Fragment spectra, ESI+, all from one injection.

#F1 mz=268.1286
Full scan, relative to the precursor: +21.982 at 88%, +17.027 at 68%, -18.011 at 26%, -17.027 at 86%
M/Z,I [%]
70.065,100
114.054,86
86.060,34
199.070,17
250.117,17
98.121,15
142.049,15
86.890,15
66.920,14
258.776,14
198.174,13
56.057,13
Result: Ion C12H18N3O4+, likely [M+H]+ of C12H17N3O4; structure open. Estimated probability 0.95. Observed at 3.7 min. Collision energy 35.
Fragment ions: m/z 70.065 C4H8N+ (loss of C8H10N2O4) | m/z 86.060 C4H8NO+ (loss of C8H10N2O3) | m/z 114.054 C5H8NO2+ (loss of C7H10N2O2) | m/z 142.049 C6H8NO3+ (loss of C6H10N2O) | m/z 199.070 C8H11N2O4+ (loss of C4H7N) | m/z 250.117 C12H16N3O3+ (loss of H2O)

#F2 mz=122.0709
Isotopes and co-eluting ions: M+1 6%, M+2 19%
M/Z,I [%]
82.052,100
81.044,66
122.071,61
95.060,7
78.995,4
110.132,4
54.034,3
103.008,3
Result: The ion is C6H8N3+. Estimated probability 1.00. Observed at 3.7 min. Collision energy 35.
Fragment ions: m/z 81.044 C4H5N2+ (loss of C2H3N) | m/z 95.060 C5H7N2+ (loss of HCN) | m/z 122.071 C6H8N3+ (precursor)

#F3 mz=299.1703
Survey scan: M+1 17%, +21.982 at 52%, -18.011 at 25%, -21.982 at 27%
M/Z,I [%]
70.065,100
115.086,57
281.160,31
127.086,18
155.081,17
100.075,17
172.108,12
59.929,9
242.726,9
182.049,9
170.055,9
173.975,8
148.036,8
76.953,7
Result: Ion C13H23N4O4+, likely [M+H]+ of C13H22N4O4; structure open. Estimated probability 0.94. Observed at 3.7 min. Collision energy 35.
Fragment ions: m/z 70.065 C4H8N+ | m/z 100.075 C5H10NO+ (loss of C8H13N3O3) | m/z 115.086 C5H11N2O+ (loss of C8H12N2O3) | m/z 127.086 C6H11N2O+ (loss of C7H12N2O3) | m/z 155.081 C7H11N2O2+ (loss of C6H12N2O2) | m/z 170.055 C6H8N3O3+ (loss of C7H15NO) | m/z 172.108 C7H14N3O2+ (loss of C6H9NO2) | m/z 281.160 C13H21N4O3+ (loss of H2O)
Candidates for C13H22N4O4 [M+H]+, with the chance of each: CC(C)C(NC=O)C(=O)NCC(=O)N1CCCC1C(N)=O (in silico) 0.13 | other 0.87

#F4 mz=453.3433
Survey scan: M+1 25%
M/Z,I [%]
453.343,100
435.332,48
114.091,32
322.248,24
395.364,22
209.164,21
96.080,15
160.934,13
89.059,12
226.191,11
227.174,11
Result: The ion is C24H45N4O4+. Likely class: Lactams. Estimated probability 0.99. Observed at 3.7 min. Collision energy 35.
Fragment ions: m/z 96.080 C6H10N+ | m/z 114.091 C6H12NO+ | m/z 209.164 C12H21N2O+ | m/z 227.174 C12H23N2O2+ | m/z 322.248 C18H32N3O2+ (loss of C6H13NO2) | m/z 435.332 C24H43N4O3+ (loss of H2O) | m/z 453.343 C24H45N4O4+ (precursor)

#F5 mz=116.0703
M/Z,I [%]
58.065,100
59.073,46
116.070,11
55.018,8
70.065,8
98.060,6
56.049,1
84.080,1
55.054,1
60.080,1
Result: The ion is C5H10NO2+. Estimated probability 1.00. Observed at 3.7 min. Collision energy 35.
Fragment ions: m/z 55.018 C3H3O+ (loss of C2H7NO) | m/z 58.065 C3H8N+ (loss of C2H2O2) | m/z 70.065 C4H8N+ (loss of CH2O2) | m/z 98.060 C5H8NO+ (loss of H2O) | m/z 116.070 C5H10NO2+ (precursor)
Candidates for C5H10NO2 [M]+, with the chance of each: C[N+](C)(C)C(=O)C=O (in silico) 0.09 | C[N+](C)(C)C1OC1=O (in silico) 0.03 | other 0.88

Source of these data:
Source: Homo sapiens
Acquired on: Obitrap ID-X Tribrid
This injection: time: 2-10 days (fresh, pre-placement); method: HILIC, positive ESI, metabolomics; clinical group: deceased body donor; decomposition stage: Fresh; material: tibial bone
Study: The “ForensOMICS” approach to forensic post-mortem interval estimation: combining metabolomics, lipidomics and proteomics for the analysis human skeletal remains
